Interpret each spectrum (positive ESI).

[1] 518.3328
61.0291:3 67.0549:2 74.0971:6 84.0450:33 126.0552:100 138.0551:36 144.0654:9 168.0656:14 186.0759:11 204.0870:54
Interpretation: Composition C26H48NO9+; not identified further. Class: Organooxygen compounds. (p = 0.98). Eluted at 8.0 min.
Assigned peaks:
- 74.0971: C4H12N+
- 84.0450: C4H6NO+
- 126.0552: C6H8NO2+
- 138.0551: C7H8NO2+
- 144.0654: C6H10NO3+
- 168.0656: C8H10NO3+
- 186.0759: C8H12NO4+
- 204.0870: C8H14NO5+

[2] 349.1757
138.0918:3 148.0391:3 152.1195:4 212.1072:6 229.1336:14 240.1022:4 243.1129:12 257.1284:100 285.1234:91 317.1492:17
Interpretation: C18H25N2O5+; most likely C18H24N2O5 as [M+H]+. No structure assigned. (p = 0.92). Eluted at 8.0 min.
Assigned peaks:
- 212.1072: C14H14NO+
- 229.1336: C14H17N2O+
- 240.1022: C15H14NO2+
- 243.1129: C14H15N2O2+
- 257.1284: C15H17N2O2+ loss of C3H8O3
- 285.1234: C16H17N2O3+ loss of C2H8O2

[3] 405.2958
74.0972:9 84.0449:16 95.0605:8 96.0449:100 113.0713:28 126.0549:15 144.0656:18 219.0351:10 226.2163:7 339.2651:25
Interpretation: C20H41N2O6+; most likely C20H40N2O6 as [M+H]+. No structure assigned. (p = 0.91). Eluted at 8.0 min.
Assigned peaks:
- 74.0972: C4H12N+
- 84.0449: C4H6NO+
- 95.0605: C5H7N2+
- 96.0449: C5H6NO+
- 113.0713: C5H9N2O+
- 126.0549: C6H8NO2+
- 144.0656: C6H10NO3+
- 226.2163: C14H28NO+
- 339.2651: C19H35N2O3+ loss of CH6O3

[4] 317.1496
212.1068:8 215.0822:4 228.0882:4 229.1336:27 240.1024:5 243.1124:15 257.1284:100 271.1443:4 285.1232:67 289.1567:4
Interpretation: Composition C17H21N2O4+; not identified further. (p = 0.99) Co-elutes with scan 2, which gives this ion as a fragment: possibly formed in the source. Eluted at 8.1 min.
Assigned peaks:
- 212.1068: C14H14NO+
- 215.0822: C12H11N2O2+
- 229.1336: C14H17N2O+ loss of C3H4O3
- 240.1024: C15H14NO2+ loss of C2H7NO2
- 243.1124: C14H15N2O2+ loss of C3H6O2
- 257.1284: C15H17N2O2+ loss of C2H4O2
- 285.1232: C16H17N2O3+ loss of CH4O

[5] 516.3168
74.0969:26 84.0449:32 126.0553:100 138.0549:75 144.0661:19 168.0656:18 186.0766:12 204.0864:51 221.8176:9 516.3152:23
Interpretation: Composition C26H46NO9+; not identified further. Class: Organooxygen compounds. (p = 0.95). Eluted at 8.1 min.
Assigned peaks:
- 74.0969: C4H12N+
- 84.0449: C4H6NO+
- 126.0553: C6H8NO2+
- 138.0549: C7H8NO2+
- 144.0661: C6H10NO3+
- 168.0656: C8H10NO3+
- 186.0766: C8H12NO4+
- 204.0864: C8H14NO5+
- 516.3152: precursor

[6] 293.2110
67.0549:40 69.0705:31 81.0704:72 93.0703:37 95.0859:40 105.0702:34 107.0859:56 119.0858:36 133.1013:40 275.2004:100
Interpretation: Composition C18H29O3+; not identified further. Class: Fatty Acyls. (p = 1.00). Eluted at 8.1 min.
Assigned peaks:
- 67.0549: C5H7+
- 69.0705: C5H9+
- 81.0704: C6H9+
- 93.0703: C7H9+
- 95.0859: C7H11+
- 105.0702: C8H9+
- 107.0859: C8H11+
- 119.0858: C9H11+
- 133.1013: C10H13+
- 275.2004: C18H27O2+ loss of H2O

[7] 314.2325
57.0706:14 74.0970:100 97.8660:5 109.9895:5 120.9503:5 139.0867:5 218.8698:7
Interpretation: Composition C17H32NO4+; not identified further. (p = 0.91). Eluted at 8.1 min.
Assigned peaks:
- 57.0706: C4H9+
- 74.0970: C4H12N+

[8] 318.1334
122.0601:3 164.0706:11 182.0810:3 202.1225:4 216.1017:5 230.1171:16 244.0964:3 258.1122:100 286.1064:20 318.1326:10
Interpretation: Composition C17H20NO5+; not identified further. (p = 0.99). Eluted at 8.1 min.
Assigned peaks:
- 164.0706: C9H10NO2+
- 202.1225: C13H16NO+
- 216.1017: C13H14NO2+
- 230.1171: C14H16NO2+ loss of C3H4O3
- 258.1122: C15H16NO3+ loss of C2H4O2
- 318.1326: precursor

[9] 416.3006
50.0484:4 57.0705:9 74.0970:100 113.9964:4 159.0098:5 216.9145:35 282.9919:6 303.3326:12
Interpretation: No annotation. Eluted at 8.2 min.

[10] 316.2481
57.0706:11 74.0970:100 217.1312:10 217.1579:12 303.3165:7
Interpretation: Composition C17H34NO4+; not identified further. (p = 0.95). Eluted at 8.3 min.
Assigned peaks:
- 57.0706: C4H9+
- 74.0970: C4H12N+

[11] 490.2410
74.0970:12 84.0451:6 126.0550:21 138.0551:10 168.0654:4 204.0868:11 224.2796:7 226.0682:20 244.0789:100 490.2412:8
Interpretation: C24H37NNaO8+; most likely C24H37NO8 as [M+Na]+. No structure assigned. (p = 0.93). Eluted at 8.3 min.
Assigned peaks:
- 74.0970: C4H12N+
- 84.0451: C4H6NO+
- 126.0550: C6H8NO2+
- 138.0551: C7H8NO2+
- 204.0868: C8H14NO5+
- 226.0682: C8H13NNaO5+
- 244.0789: C8H15NNaO6+
- 490.2412: precursor

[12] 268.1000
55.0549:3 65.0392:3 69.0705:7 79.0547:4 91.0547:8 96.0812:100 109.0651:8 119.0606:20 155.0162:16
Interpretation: C13H18NO3S+; most likely C13H17NO3S as [M+H]+. No structure assigned. Class: Benzene and substituted derivatives. (p = 0.98). Eluted at 8.3 min.
Assigned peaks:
- 69.0705: C5H9+
- 91.0547: C7H7+
- 96.0812: C6H10N+
- 109.0651: C7H9O+
- 155.0162: C7H7O2S+
Candidates, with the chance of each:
- 5-cyanopentyl 4-methylbenzenesulfonate, Cc1ccc(S(=O)(=O)OCCCCCC#N)cc1 as [M+H]+, p=0.30
- (cyclohexylideneamino) 4-methylbenzenesulfonate, Cc1ccc(S(=O)(=O)ON=C2CCCCC2)cc1 as [M+H]+, p=0.07
- 6-[(4-methylphenyl)sulfonylamino]hexanoic acid, Cc1ccc(S(=O)(=O)NCCCCCC(=O)O)cc1 as [M+H-H2O]+, p=0.03
- not listed, p=0.60

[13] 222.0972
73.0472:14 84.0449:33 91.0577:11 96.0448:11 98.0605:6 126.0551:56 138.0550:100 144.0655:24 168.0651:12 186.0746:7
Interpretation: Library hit: N-acetylglucosamine; C8H15NO6; [M+H]+; CC(O)=NC1C(O)OC(CO)C(O)C1O. Could also be N-Acetyl-D-Mannosamine (CC(=O)NC(C=O)C(O)C(O)C(O)CO). (Organic oxygen compounds / Organooxygen compounds). Eluted at 8.3 min.
Assigned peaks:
- 84.0449: C4H6NO+
- 96.0448: C5H6NO+
- 98.0605: C5H8NO+
- 126.0551: C6H8NO2+ loss of C2H8O4
- 138.0550: C7H8NO2+ loss of CH8O4
- 144.0655: C6H10NO3+ loss of C2H6O3
- 168.0651: C8H10NO3+ loss of 3 H2O

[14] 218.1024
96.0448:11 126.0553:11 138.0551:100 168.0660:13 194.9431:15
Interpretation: Composition C9H16NO5+; not identified further. Class: Organooxygen compounds. (p = 1.00). Eluted at 8.4 min.
Assigned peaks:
- 96.0448: C5H6NO+
- 126.0553: C6H8NO2+ loss of C3H8O3
- 138.0551: C7H8NO2+ loss of C2H8O3
- 168.0660: C8H10NO3+ loss of CH6O2

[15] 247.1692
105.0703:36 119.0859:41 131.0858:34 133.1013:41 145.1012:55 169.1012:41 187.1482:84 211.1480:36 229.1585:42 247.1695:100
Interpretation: Composition C16H23O2+; not identified further. (p = 1.00). Eluted at 8.4 min.
Assigned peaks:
- 105.0703: C8H9+
- 119.0859: C9H11+
- 131.0858: C10H11+
- 133.1013: C10H13+
- 145.1012: C11H13+
- 169.1012: C13H13+ loss of C3H10O2
- 187.1482: C14H19+ loss of C2H4O2
- 211.1480: C16H19+ loss of 2 H2O
- 229.1585: C16H21O+ loss of H2O
- 247.1695: precursor

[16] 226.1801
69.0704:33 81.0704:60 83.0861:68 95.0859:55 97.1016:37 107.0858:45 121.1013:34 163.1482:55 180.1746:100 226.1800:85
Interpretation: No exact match. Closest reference: FA 13:1;O2 ([M+H-H2O]+ 227.1642), shifted by -0.9840 (+HN -O). Ion formula C13H24NO2+. Likely change: O replaced by NH (such as acid to amide). Treat the relationship as a lead only. Eluted at 8.4 min.
Assigned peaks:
- 69.0704: C5H9+
- 81.0704: C6H9+
- 83.0861: C6H11+
- 95.0859: C7H11+
- 97.1016: C7H13+
- 107.0858: C8H11+
- 121.1013: C9H13+
- 163.1482: C12H19+ loss of CH5NO2
- 180.1746: C12H22N+ loss of CH2O2
- 226.1800: precursor

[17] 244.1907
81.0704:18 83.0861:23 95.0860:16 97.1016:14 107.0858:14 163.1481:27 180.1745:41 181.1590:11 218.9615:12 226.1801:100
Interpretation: C13H26NO3+; most likely C13H25NO3 as [M+H]+. No structure assigned. Class: Fatty Acyls. (p = 0.97). Eluted at 8.4 min.
Assigned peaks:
- 81.0704: C6H9+
- 83.0861: C6H11+
- 95.0860: C7H11+
- 97.1016: C7H13+
- 107.0858: C8H11+
- 163.1481: C12H19+ loss of CH7NO3
- 180.1745: C12H22N+ loss of CH2O2 + H2O
- 181.1590: C12H21O+ loss of CH5NO2
- 226.1801: C13H24NO2+ loss of H2O
Candidates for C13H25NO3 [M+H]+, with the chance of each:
- 13-amino-13-oxotridecanoic acid, NC(=O)CCCCCCCCCCCC(=O)O (in silico), p=0.21
- not listed, p=0.79

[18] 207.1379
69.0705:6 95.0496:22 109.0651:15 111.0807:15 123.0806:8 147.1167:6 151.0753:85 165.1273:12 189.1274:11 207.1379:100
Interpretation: Composition C13H19O2+; not identified further. (p = 1.00). Eluted at 8.5 min.
Assigned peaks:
- 69.0705: C5H9+
- 95.0496: C6H7O+
- 109.0651: C7H9O+ loss of C6H10O
- 111.0807: C7H11O+ loss of C6H8O
- 123.0806: C8H11O+ loss of C5H8O
- 147.1167: C11H15+ loss of C2H4O2
- 151.0753: C9H11O2+ loss of C4H8
- 165.1273: C11H17O+ loss of C2H2O
- 189.1274: C13H17O+ loss of H2O
- 207.1379: precursor

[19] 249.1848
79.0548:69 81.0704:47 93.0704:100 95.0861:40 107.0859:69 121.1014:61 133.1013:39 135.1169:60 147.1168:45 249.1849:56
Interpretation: Composition C16H25O2+; not identified further. (p = 1.00). Eluted at 8.5 min.
Assigned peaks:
- 79.0548: C6H7+
- 81.0704: C6H9+
- 93.0704: C7H9+
- 95.0861: C7H11+
- 107.0859: C8H11+
- 121.1014: C9H13+
- 133.1013: C10H13+
- 135.1169: C10H15+
- 147.1168: C11H15+
- 249.1849: precursor

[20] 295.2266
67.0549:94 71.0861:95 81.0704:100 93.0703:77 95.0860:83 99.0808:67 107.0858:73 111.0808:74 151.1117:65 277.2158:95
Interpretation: Composition C18H31O3+; not identified further. (p = 1.00). Eluted at 8.6 min.
Assigned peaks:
- 67.0549: C5H7+
- 71.0861: C5H11+
- 81.0704: C6H9+
- 93.0703: C7H9+
- 95.0860: C7H11+
- 99.0808: C6H11O+
- 107.0858: C8H11+
- 111.0808: C7H11O+
- 151.1117: C10H15O+

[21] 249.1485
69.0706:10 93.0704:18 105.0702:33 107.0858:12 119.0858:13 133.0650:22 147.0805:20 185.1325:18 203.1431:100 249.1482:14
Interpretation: C15H21O3+; most likely C15H20O3 as [M+H]+. No structure assigned. Class: Prenol lipids. (p = 0.94). Eluted at 8.6 min.
Assigned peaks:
- 69.0706: C5H9+
- 93.0704: C7H9+
- 105.0702: C8H9+
- 107.0858: C8H11+
- 119.0858: C9H11+
- 133.0650: C9H9O+
- 147.0805: C10H11O+
- 185.1325: C14H17+ loss of CH2O2 + H2O
- 203.1431: C14H19O+ loss of CH2O2
- 249.1482: precursor

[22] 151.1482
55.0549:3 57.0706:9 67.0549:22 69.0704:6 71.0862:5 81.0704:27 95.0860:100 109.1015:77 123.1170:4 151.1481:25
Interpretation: Composition C11H19+; not identified further. (p = 1.00). Eluted at 8.9 min.
Assigned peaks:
- 57.0706: C4H9+ loss of C7H10
- 67.0549: C5H7+ loss of C6H12
- 69.0704: C5H9+ loss of C6H10
- 71.0862: C5H11+ loss of C6H8
- 81.0704: C6H9+ loss of C5H10
- 95.0860: C7H11+ loss of C4H8
- 109.1015: C8H13+ loss of C3H6
- 123.1170: C9H15+ loss of C2H4
- 151.1481: precursor

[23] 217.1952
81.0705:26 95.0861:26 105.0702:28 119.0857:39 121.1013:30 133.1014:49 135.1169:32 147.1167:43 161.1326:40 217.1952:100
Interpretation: Composition C16H25+; not identified further. (p = 1.00). Eluted at 9.1 min.
Assigned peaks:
- 81.0705: C6H9+
- 95.0861: C7H11+
- 105.0702: C8H9+
- 119.0857: C9H11+ loss of C7H14
- 121.1013: C9H13+ loss of C7H12
- 133.1014: C10H13+ loss of C6H12
- 135.1169: C10H15+ loss of C6H10
- 147.1167: C11H15+ loss of C5H10
- 161.1326: C12H17+ loss of C4H8
- 217.1952: precursor

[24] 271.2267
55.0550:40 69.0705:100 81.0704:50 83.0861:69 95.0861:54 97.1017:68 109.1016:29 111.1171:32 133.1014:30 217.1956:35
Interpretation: Composition C16H31O3+; not identified further. Class: Fatty Acyls. (p = 1.00). Eluted at 9.1 min.
Assigned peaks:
- 55.0550: C4H7+
- 69.0705: C5H9+
- 81.0704: C6H9+
- 83.0861: C6H11+
- 95.0861: C7H11+
- 97.1017: C7H13+
- 109.1016: C8H13+
- 111.1171: C8H15+
- 133.1014: C10H13+
- 217.1956: C16H25+ loss of 3 H2O

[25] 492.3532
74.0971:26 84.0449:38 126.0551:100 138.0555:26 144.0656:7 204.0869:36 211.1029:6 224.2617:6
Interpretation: The ion is best explained as C25H50NO8+. Eluted at 9.1 min.
Assigned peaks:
- 204.0869: C8H14NO5+

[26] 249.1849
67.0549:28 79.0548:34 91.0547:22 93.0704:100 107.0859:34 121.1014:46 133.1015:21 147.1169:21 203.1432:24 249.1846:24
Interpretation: Composition C16H25O2+; not identified further. (p = 1.00). Eluted at 9.1 min.
Assigned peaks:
- 67.0549: C5H7+
- 79.0548: C6H7+
- 91.0547: C7H7+
- 93.0704: C7H9+
- 107.0859: C8H11+
- 121.1014: C9H13+
- 133.1015: C10H13+
- 147.1169: C11H15+
- 203.1432: C14H19O+ loss of C2H6O
- 249.1846: precursor

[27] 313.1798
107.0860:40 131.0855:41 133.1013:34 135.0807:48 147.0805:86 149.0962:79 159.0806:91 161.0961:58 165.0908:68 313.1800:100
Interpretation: Composition C20H25O3+; not identified further. (p = 1.00). Eluted at 9.2 min.
Assigned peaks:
- 107.0860: C8H11+
- 131.0855: C10H11+
- 133.1013: C10H13+
- 135.0807: C9H11O+
- 147.0805: C10H11O+
- 149.0962: C10H13O+
- 159.0806: C11H11O+
- 161.0961: C11H13O+
- 165.0908: C10H13O2+
- 313.1800: precursor

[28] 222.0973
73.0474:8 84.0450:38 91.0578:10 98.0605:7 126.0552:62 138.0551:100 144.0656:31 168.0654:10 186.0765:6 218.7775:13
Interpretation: C8H15NO6, seen as [M+H]+. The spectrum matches N-acetylglucosamine, OC1C(O)C(CO)OC(O)C1N=C(C)O (MSI level 2). The spectrum does not separate it from N-Acetyl-D-Mannosamine (CC(=O)NC(C=O)C(O)C(O)C(O)CO). Class: Organic oxygen compounds > Organooxygen compounds. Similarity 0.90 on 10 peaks. Eluted at 9.2 min.
Assigned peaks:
- 84.0450: C4H6NO+
- 98.0605: C5H8NO+
- 126.0552: C6H8NO2+ loss of C2H8O4
- 138.0551: C7H8NO2+ loss of CH8O4
- 144.0656: C6H10NO3+ loss of C2H6O3
- 168.0654: C8H10NO3+ loss of 3 H2O
- 186.0765: C8H12NO4+ loss of 2 H2O

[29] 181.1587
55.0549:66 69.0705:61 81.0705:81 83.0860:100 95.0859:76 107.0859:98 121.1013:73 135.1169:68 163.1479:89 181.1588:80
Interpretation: Composition C12H21O+; not identified further. (p = 1.00). Eluted at 9.3 min.
Assigned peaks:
- 55.0549: C4H7+
- 69.0705: C5H9+
- 81.0705: C6H9+
- 83.0860: C6H11+ loss of C6H10O
- 95.0859: C7H11+ loss of C5H10O
- 107.0859: C8H11+ loss of C4H10O
- 121.1013: C9H13+ loss of C3H8O
- 135.1169: C10H15+ loss of C2H6O
- 163.1479: C12H19+ loss of H2O
- 181.1588: precursor

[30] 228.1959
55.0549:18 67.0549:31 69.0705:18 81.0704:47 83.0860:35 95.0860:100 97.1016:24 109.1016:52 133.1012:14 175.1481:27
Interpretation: Composition C13H26NO2+; not identified further. Class: Fatty Acyls. (p = 1.00). Eluted at 9.3 min.
Assigned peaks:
- 55.0549: C4H7+
- 67.0549: C5H7+
- 69.0705: C5H9+
- 81.0704: C6H9+
- 83.0860: C6H11+
- 95.0860: C7H11+
- 97.1016: C7H13+
- 109.1016: C8H13+
- 133.1012: C10H13+ loss of C3H13NO2
- 175.1481: C13H19+ loss of 2 H2O + NH3

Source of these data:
Sample origin: Tolypothrix tenuis SAG 94.79
Instrument: Q Exactive HF
Extract: solid phase extraction
Material: culture supernatant
Setting: shaking flask culture
Title: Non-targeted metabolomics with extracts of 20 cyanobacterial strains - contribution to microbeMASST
